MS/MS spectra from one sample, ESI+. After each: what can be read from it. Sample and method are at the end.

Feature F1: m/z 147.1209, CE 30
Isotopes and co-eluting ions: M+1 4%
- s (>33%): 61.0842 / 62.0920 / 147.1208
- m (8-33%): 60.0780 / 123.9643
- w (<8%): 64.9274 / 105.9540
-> Not annotated. tR 5.8 min.

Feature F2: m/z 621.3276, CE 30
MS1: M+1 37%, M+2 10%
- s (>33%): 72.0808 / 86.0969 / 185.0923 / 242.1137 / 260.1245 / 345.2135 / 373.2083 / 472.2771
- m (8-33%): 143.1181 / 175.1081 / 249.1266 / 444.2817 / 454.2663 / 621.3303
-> C26H49N6O9S+; most likely C26H48N6O9S as [M+H]+. No structure assigned. Likely class: Carboxylic acids and derivatives. Estimated probability 0.92. tR 5.8 min.
Peak assignments: 621.3303: C26H49N6O9S+ precursor; 472.2771: C21H38N5O7+; 454.2663: C21H36N5O6+; 444.2817: C20H38N5O6+; 373.2083: C16H29N4O6+; 345.2135: C15H29N4O5+; 260.1245: C10H18N3O5+; 249.1266: C10H21N2O3S+; 242.1137: C10H16N3O4+; 185.0923: C8H13N2O3+; 175.1081: C7H15N2O3+; 143.1181: C7H15N2O+; 86.0969: C5H12N+; 72.0808: C4H10N+

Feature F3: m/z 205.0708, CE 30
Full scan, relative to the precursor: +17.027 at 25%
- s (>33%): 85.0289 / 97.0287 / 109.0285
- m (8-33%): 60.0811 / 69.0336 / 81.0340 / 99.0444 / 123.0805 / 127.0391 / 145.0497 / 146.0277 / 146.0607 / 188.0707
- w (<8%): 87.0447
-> The ion is C8H13O6+. Estimated probability 1.00. tR 5.8 min.
Peak assignments: 145.0497: C6H9O4+ (loss of C2H4O2); 127.0391: C6H7O3+ (loss of C2H6O3); 109.0285: C6H5O2+ (loss of C2H8O4); 99.0444: C5H7O2+; 97.0287: C5H5O2+; 87.0447: C4H7O2+; 85.0289: C4H5O2+; 81.0340: C5H5O+; 69.0336: C4H5O+

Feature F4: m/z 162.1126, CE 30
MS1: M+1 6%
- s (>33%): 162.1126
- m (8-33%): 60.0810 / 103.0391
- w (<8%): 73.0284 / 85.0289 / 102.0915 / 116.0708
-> The ion is C7H16NO3+. Estimated probability 1.00. tR 6.1 min.
Peak assignments: 162.1126: C7H16NO3+ precursor; 116.0708: C5H10NO2+ (loss of C2H6O); 103.0391: C4H7O3+ (loss of C3H9N); 102.0915: C5H12NO+ (loss of C2H4O2); 85.0289: C4H5O2+ (loss of C3H11NO); 73.0284: C3H5O2+ (loss of C4H11NO); 60.0810: C3H10N+

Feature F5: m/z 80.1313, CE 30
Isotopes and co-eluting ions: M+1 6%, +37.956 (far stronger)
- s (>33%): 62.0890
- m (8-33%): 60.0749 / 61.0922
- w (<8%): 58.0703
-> No annotation. tR 6.1 min.

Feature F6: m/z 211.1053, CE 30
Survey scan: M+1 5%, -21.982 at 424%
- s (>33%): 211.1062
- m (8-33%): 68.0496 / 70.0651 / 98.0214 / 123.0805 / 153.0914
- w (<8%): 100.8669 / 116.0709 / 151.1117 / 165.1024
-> C8H16N2NaO3+; most likely C8H16N2O3 as [M+Na]+. No structure assigned. Another ion of the same compound would help confirm this. Estimated probability 0.91. tR 5.9 min.
Peak assignments: 211.1062: C8H16N2NaO3+ precursor; 123.0805: C8H11O+ (loss of H5N2NaO2); 116.0709: C5H10NO2+ (loss of C3H6NNaO); 98.0214: C2H5NNaO2+; 70.0651: C4H8N+; 68.0496: C4H6N+

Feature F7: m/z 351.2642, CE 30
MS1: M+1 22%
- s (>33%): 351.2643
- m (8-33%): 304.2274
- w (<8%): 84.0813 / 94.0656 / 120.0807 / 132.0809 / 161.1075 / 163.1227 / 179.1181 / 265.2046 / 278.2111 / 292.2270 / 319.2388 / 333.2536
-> Best ion formula, uncertain: C20H35N2O3+. Estimated probability 0.59. tR 6.1 min.
Peak assignments: 351.2643: C20H35N2O3+ precursor; 333.2536: C20H33N2O2+ (loss of H2O); 319.2388: C19H31N2O2+ (loss of CH4O); 304.2274: C19H30NO2+ (loss of CH5NO); 292.2270: C18H30NO2+ (loss of C2H5NO); 278.2111: C17H28NO2+ (loss of C3H7NO); 179.1181: C10H15N2O+; 163.1227: C10H15N2+; 161.1075: C10H13N2+; 132.0809: C9H10N+; 120.0807: C8H10N+; 94.0656: C6H8N+; 84.0813: C5H10N+

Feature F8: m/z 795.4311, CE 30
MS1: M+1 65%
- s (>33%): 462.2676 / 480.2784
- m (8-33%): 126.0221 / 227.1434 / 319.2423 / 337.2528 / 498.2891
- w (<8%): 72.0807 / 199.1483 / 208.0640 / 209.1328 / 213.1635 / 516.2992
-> Unassigned. tR 6.1 min.

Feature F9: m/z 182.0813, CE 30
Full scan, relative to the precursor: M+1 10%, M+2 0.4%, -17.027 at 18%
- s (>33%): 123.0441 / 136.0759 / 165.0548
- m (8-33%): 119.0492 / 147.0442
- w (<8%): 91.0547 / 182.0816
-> Tyrosine, C9H11NO3, [M+H]+, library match (level 2). SMILES NC(Cc1ccc(O)cc1)C(=O)O. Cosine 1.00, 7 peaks. tR 6.0 min.
Peak assignments: 182.0816: C9H12NO3+ precursor; 165.0548: C9H9O3+ (loss of NH3); 147.0442: C9H7O2+ (loss of H2O + NH3); 136.0759: C8H10NO+ (loss of CH2O2); 123.0441: C7H7O2+ (loss of C2H5NO); 119.0492: C8H7O+ (loss of CH5NO2); 91.0547: C7H7+ (loss of C2H5NO3)

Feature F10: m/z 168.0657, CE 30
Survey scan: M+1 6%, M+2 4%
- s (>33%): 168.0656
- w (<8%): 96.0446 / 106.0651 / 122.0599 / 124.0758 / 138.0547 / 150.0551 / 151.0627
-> C8H10NO3+; most likely C8H9NO3 as [M+H]+. No structure assigned. Estimated probability 0.94. tR 5.9 min.
Peak assignments: 168.0656: C8H10NO3+ precursor; 150.0551: C8H8NO2+ (loss of H2O); 138.0547: C7H8NO2+ (loss of CH2O); 124.0758: C7H10NO+ (loss of CO2); 122.0599: C7H8NO+ (loss of CH2O2); 106.0651: C7H8N+ (loss of CH2O3); 96.0446: C5H6NO+ (loss of C3H4O2)
Chance of each structure for C8H9NO3 [M+H]+: Pyridoxal, Cc1ncc(CO)c(C=O)c1O 14%; something else 86%

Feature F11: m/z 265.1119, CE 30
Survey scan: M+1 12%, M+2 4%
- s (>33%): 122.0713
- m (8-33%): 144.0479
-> The ion is C12H17N4OS+. Estimated probability 1.00. tR 5.8 min.
Peak assignments: 144.0479: C6H10NOS+; 122.0713: C6H8N3+

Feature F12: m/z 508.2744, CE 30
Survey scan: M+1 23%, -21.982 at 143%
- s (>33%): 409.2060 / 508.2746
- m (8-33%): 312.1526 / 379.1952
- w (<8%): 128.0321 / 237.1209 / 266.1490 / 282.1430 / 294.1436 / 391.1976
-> C22H39N5NaO7+; most likely C22H39N5O7 as [M+Na]+. No structure assigned. Estimated probability 0.99. tR 5.9 min.
Peak assignments: 508.2746: C22H39N5NaO7+ precursor; 409.2060: C17H30N4NaO6+ (loss of C5H9NO); 391.1976: C19H27N4O5+; 379.1952: C16H28N4NaO5+; 282.1430: C11H21N3NaO4+; 237.1209: C10H18N2NaO3+; 128.0321: C3H7NNaO3+
Chance of each structure for C22H39N5O7 [M+Na]+: CCC(C)C(N)C(=O)NC(C)C(=O)NC(CO)C(=O)N1CCCC1C(=O)NC(C(=O)O)C(C)C (in silico) 5%; CC(C)CC(N)C(=O)NC(C)C(=O)NC(CO)C(=O)N1CCCC1C(=O)NC(C(=O)O)C(C)C (in silico) 5%; something else 90%

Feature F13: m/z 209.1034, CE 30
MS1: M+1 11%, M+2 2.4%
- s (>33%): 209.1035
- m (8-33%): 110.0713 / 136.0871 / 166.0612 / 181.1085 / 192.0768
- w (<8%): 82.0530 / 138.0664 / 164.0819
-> The ion is C9H13N4O2+. Estimated probability 1.00. tR 5.8 min.
Peak assignments: 209.1035: C9H13N4O2+ precursor; 192.0768: C9H10N3O2+ (loss of NH3); 181.1085: C8H13N4O+ (loss of CO); 166.0612: C7H8N3O2+ (loss of C2H5N); 164.0819: C8H10N3O+ (loss of CH3NO); 138.0664: C6H8N3O+ (loss of C3H5NO); 136.0871: C7H10N3+ (loss of C2H3NO2); 110.0713: C5H8N3+ (loss of C4H5NO2)

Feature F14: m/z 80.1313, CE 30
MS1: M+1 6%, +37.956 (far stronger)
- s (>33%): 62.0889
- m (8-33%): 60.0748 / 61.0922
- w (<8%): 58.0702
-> Unassigned. tR 6.0 min.

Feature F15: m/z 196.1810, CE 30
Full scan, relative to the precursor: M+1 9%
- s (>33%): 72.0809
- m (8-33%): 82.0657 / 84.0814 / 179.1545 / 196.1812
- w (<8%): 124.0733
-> The ion is C11H22N3+. Estimated probability 0.99. tR 6.1 min.
Peak assignments: 196.1812: C11H22N3+ precursor; 179.1545: C11H19N2+ (loss of NH3); 84.0814: C5H10N+; 82.0657: C5H8N+; 72.0809: C4H10N+
Chance of each structure for C11H21N3 [M+H]+: NCCCCNCCCn1cccc1 (in silico) 15%; something else 85%

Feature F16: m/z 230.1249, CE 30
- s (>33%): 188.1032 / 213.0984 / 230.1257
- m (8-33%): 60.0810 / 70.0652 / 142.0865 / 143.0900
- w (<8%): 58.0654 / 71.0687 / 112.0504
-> The ion is C8H16N5O3+. Estimated probability 0.95. tR 6.0 min.
Peak assignments: 230.1257: C8H16N5O3+ precursor; 213.0984: C8H13N4O3+ (loss of NH3); 188.1032: C7H14N3O3+ (loss of CH2N2); 112.0504: C4H6N3O+; 70.0652: C4H8N+; 60.0810: C3H10N+; 58.0654: C3H8N+

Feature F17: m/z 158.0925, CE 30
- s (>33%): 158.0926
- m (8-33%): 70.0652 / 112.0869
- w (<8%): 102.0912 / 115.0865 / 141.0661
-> C6H12N3O2+; most likely C6H11N3O2 as [M+H]+. No structure assigned. Estimated probability 0.97. tR 6.0 min.
Peak assignments: 158.0926: C6H12N3O2+ precursor; 141.0661: C6H9N2O2+ (loss of NH3); 115.0865: C5H11N2O+ (loss of HNCO); 112.0869: C5H10N3+ (loss of CH2O2); 102.0912: C5H12NO+ (loss of CN2O); 70.0652: C4H8N+ (loss of C2H4N2O2)
Chance of each structure for C6H11N3O2 [M+H]+: 2-amino-5-(cyanoamino)pentanoic acid, N#CNCCCC(N)C(=O)O 30%; NC1=NCCCC(C(=O)O)N1 23%; 2-amino-2-(propyliminomethylimino)acetic acid, CCCN=CN=C(N)C(=O)O 4%; something else 43%

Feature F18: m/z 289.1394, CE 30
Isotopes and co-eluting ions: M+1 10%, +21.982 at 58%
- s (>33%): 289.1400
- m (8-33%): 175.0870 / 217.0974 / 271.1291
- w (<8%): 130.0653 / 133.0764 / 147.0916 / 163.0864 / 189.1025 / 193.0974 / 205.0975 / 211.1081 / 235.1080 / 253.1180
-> C12H21N2O6+; most likely C12H20N2O6 as [M+H]+. No structure assigned. Likely class: Diazines. Estimated probability 0.97. tR 6.0 min.
Peak assignments: 289.1400: C12H21N2O6+ precursor; 271.1291: C12H19N2O5+ (loss of H2O); 253.1180: C12H17N2O4+ (loss of 2 H2O); 235.1080: C12H15N2O3+ (loss of 3 H2O); 217.0974: C12H13N2O2+ (loss of H8O4); 211.1081: C10H15N2O3+ (loss of C2H6O3); 205.0975: C11H13N2O2+ (loss of CH8O4); 193.0974: C10H13N2O2+ (loss of C2H8O4); 189.1025: C11H13N2O+; 175.0870: C10H11N2O+; 163.0864: C9H11N2O+; 147.0916: C9H11N2+; 133.0764: C8H9N2+; 130.0653: C9H8N+
Chance of each structure for C12H20N2O6 [M+H]+: 4-[6-(2,3,4-trihydroxybutyl)pyrazin-2-yl]butane-1,2,3-triol, OCC(O)C(O)Cc1cncc(CC(O)C(O)CO)n1 9%; 4-[5-(2,3,4-trihydroxybutyl)pyrazin-2-yl]butane-1,2,3-triol, OCC(O)C(O)Cc1cnc(CC(O)C(O)CO)cn1 (in silico) 6%; something else 85%

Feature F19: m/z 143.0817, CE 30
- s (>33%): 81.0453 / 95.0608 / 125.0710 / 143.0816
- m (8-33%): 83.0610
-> C6H11N2O2+; most likely C6H10N2O2 as [M+H]+. No structure assigned. Estimated probability 0.98. tR 5.8 min.
Peak assignments: 143.0816: C6H11N2O2+ precursor; 125.0710: C6H9N2O+ (loss of H2O); 95.0608: C5H7N2+ (loss of CH4O2); 83.0610: C4H7N2+ (loss of C2H4O2); 81.0453: C4H5N2+ (loss of C2H6O2)

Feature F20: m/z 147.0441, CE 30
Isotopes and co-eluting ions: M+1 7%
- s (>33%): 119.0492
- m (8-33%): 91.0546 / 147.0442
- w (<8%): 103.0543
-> The ion is C9H7O2+. Possibly formed in the source. Estimated probability 1.00. tR 6.0 min.
Peak assignments: 147.0442: C9H7O2+ precursor; 119.0492: C8H7O+ (loss of CO); 103.0543: C8H7+ (loss of CO2); 91.0546: C7H7+ (loss of C2O2)

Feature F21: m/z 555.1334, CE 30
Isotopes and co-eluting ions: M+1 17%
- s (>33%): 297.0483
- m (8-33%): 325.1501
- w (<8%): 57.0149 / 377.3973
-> The ion is C20H28KN4O12+. Another ion of the same compound would help confirm this. Estimated probability 0.90. tR 5.8 min.
Peak assignments: 297.0483: C10H14KN2O6+

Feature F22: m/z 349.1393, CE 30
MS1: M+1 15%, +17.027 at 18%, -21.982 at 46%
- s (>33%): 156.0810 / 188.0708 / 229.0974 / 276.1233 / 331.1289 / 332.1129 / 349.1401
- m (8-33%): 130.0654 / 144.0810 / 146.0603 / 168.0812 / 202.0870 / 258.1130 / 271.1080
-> The ion is C17H21N2O6+. Estimated probability 1.00. tR 6.0 min.
Peak assignments: 349.1401: C17H21N2O6+ precursor; 332.1129: C17H18NO6+ (loss of NH3); 331.1289: C17H19N2O5+ (loss of H2O); 276.1233: C15H18NO4+ (loss of C2H3NO2); 271.1080: C15H15N2O3+ (loss of C2H6O3); 258.1130: C15H16NO3+ (loss of C2H5NO3); 229.0974: C13H13N2O2+; 202.0870: C12H12NO2+; 188.0708: C11H10NO2+; 168.0812: C12H10N+; 156.0810: C11H10N+; 146.0603: C9H8NO+; 144.0810: C10H10N+; 130.0654: C9H8N+

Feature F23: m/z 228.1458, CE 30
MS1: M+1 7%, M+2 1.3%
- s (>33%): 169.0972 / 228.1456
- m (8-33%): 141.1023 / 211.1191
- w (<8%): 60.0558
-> C9H18N5O2+; most likely C9H17N5O2 as [M+H]+. No structure assigned. Likely class: Carboxylic acids and derivatives. Estimated probability 0.99. tR 5.9 min.
Peak assignments: 228.1456: C9H18N5O2+ precursor; 211.1191: C9H15N4O2+ (loss of NH3); 169.0972: C8H13N2O2+ (loss of CH5N3); 141.1023: C7H13N2O+ (loss of C2H5N3O)
Chance of each structure for C9H17N5O2 [M+H]+: CC1NC(=O)C(CCCNC(=N)N)NC1=O (in silico) 15%; CCN1C(=O)NC(=O)C1CCCN=C(N)N 3%; something else 82%

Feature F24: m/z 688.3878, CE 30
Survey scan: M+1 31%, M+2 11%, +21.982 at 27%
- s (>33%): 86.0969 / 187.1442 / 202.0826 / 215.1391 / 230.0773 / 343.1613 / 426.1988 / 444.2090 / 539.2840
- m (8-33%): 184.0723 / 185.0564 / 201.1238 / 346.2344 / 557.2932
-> C30H54N7O11+; most likely C30H53N7O11 as [M+H]+. No structure assigned. Estimated probability 0.94. tR 5.9 min.
Peak assignments: 557.2932: C24H41N6O9+; 444.2090: C18H30N5O8+; 426.1988: C18H28N5O7+; 343.1613: C14H23N4O6+; 230.0773: C8H12N3O5+; 215.1391: C10H19N2O3+; 202.0826: C7H12N3O4+; 201.1238: C9H17N2O3+; 187.1442: C9H19N2O2+; 184.0723: C7H10N3O3+; 86.0969: C5H12N+

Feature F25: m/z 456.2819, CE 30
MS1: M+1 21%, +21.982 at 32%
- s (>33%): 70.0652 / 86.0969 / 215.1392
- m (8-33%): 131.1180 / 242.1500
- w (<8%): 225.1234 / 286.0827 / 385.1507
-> C21H38N5O6+; most likely C21H37N5O6 as [M+H]+. No structure assigned. Estimated probability 0.98. tR 6.1 min.
Peak assignments: 242.1500: C11H20N3O3+; 225.1234: C11H17N2O3+; 215.1392: C10H19N2O3+; 131.1180: C6H15N2O+; 86.0969: C5H12N+; 70.0652: C4H8N+
Chance of each structure for C21H37N5O6 [M+H]+: CCC(C)C(N)C(=O)NC(CCC(N)=O)C(=O)N1CCCC1C(=O)NC(C(=O)O)C(C)C (in silico) 18%; something else 82%

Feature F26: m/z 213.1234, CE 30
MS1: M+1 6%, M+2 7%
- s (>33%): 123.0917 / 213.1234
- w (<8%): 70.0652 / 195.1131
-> The ion is C10H17N2O3+. Estimated probability 0.96. tR 6.0 min.
Peak assignments: 213.1234: C10H17N2O3+ precursor; 195.1131: C10H15N2O2+ (loss of H2O); 123.0917: C7H11N2+ (loss of C3H6O3); 70.0652: C4H8N+

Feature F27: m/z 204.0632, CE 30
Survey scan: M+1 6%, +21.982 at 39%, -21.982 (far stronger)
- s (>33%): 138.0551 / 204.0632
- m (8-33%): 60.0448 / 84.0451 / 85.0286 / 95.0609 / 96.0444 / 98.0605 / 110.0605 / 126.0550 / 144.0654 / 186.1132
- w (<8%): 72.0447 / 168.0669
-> The ion is C9H11NNaO3+. Another ion of the same compound would help confirm this. Estimated probability 0.97. tR 6.0 min.
Peak assignments: 204.0632: C9H11NNaO3+ precursor; 144.0654: C6H10NO3+ (loss of C3HNa); 138.0551: C7H8NO2+ (loss of C2H3NaO); 126.0550: C6H8NO2+ (loss of C3H3NaO); 110.0605: C6H8NO+ (loss of C3H3NaO2); 98.0605: C5H8NO+; 96.0444: C5H6NO+; 85.0286: C4H5O2+; 84.0451: C4H6NO+; 72.0447: C3H6NO+; 60.0448: C2H6NO+

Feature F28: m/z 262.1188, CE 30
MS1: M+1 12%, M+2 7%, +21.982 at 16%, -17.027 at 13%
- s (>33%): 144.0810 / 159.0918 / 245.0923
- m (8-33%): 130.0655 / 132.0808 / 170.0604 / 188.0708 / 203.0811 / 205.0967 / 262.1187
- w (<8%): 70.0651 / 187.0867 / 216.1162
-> [M+H]+ of Trp-gly (C13H15N3O3); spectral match. NC(Cc1c[nH]c2ccccc12)C(=O)NCC(=O)O Regioisomers cannot be ruled out by MS2. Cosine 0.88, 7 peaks. tR 5.9 min.
Peak assignments: 262.1187: C13H16N3O3+ precursor; 245.0923: C13H13N2O3+ (loss of NH3); 203.0811: C11H11N2O2+ (loss of C2H5NO); 170.0604: C11H8NO+ (loss of C2H8N2O2); 159.0918: C10H11N2+ tryptophan immonium; 144.0810: C10H10N+; 132.0808: C9H10N+; 130.0655: C9H8N+ indolylmethyl (quinolinium)

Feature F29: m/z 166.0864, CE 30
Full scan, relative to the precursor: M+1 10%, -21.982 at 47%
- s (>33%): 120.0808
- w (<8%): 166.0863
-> Phenylalanine, NC(Cc1ccccc1)C(=O)O; C9H11NO2, [M+H]+. No standard was run. Likely class: Carboxylic acids and derivatives. Estimated probability 0.93. tR 5.8 min.
Peak assignments: 166.0863: C9H12NO2+ precursor; 120.0808: C8H10N+ phenylalanine immonium
Chance of each structure for C9H11NO2 [M+H]+: Phenylalanine, NC(Cc1ccccc1)C(=O)O 93%; something else 7%

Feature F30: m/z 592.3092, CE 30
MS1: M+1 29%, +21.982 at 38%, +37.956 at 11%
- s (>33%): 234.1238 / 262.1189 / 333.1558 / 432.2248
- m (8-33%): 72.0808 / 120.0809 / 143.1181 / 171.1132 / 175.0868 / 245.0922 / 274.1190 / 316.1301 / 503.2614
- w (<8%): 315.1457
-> C27H42N7O8+; most likely C27H41N7O8 as [M+H]+. No structure assigned. Estimated probability 0.90. tR 6.0 min.
Peak assignments: 503.2614: C24H35N6O6+ (loss of C3H7NO2); 432.2248: C21H30N5O5+; 333.1558: C16H21N4O4+; 315.1457: C16H19N4O3+; 274.1190: C14H16N3O3+; 262.1189: C13H16N3O3+; 245.0922: C13H13N2O3+; 234.1238: C12H16N3O2+; 175.0868: C10H11N2O+; 171.1132: C8H15N2O2+; 143.1181: C7H15N2O+; 120.0809: C8H10N+; 72.0808: C4H10N+
Chance of each structure for C27H41N7O8 [M+H]+: CC(NC(=O)C(C)NC(=O)C(NC(=O)C(C)NC(=O)C(Cc1ccccc1)NC(=O)C(N)CC(N)=O)C(C)C)C(=O)O (in silico) 17%; something else 83%

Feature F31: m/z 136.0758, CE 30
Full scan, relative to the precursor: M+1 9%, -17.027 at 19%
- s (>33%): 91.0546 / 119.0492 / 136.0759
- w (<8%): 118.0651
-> The ion is C8H10NO+. Possibly formed in the source. Estimated probability 1.00. tR 6.0 min.
Peak assignments: 136.0759: C8H10NO+ precursor; 119.0492: C8H7O+ (loss of NH3); 118.0651: C8H8N+ (loss of H2O); 91.0546: C7H7+ (loss of CH3NO)

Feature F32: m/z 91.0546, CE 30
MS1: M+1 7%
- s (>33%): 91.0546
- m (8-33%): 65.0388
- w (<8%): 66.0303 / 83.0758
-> The ion is C7H7+. Possibly formed in the source. Estimated probability 0.94. tR 6.0 min.
Peak assignments: 91.0546: C7H7+ precursor; 65.0388: C5H5+ (loss of C2H2)

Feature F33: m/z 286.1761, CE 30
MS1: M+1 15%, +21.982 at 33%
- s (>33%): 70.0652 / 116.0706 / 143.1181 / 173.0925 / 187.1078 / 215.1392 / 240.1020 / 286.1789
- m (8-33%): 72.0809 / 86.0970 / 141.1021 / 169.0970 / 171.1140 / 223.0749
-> C13H24N3O4+; most likely C13H23N3O4 as [M+H]+. No structure assigned. Estimated probability 0.95. tR 6.0 min.
Peak assignments: 286.1789: C13H24N3O4+ precursor; 215.1392: C10H19N2O3+ (loss of C3H5NO); 187.1078: C8H15N2O3+ (loss of C5H9NO); 173.0925: C7H13N2O3+; 169.0970: C8H13N2O2+; 143.1181: C7H15N2O+; 141.1021: C7H13N2O+; 116.0706: C5H10NO2+; 86.0970: C5H12N+; 72.0809: C4H10N+; 70.0652: C4H8N+

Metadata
Mass spectrometer: Thermo Q Exactive HF hybrid Orbitrap
Run type: pooled QC
Sample: chromatography: HILIC; XBridge BEH Amide (100 x 2.1mm,2.5um); material: Feces
Data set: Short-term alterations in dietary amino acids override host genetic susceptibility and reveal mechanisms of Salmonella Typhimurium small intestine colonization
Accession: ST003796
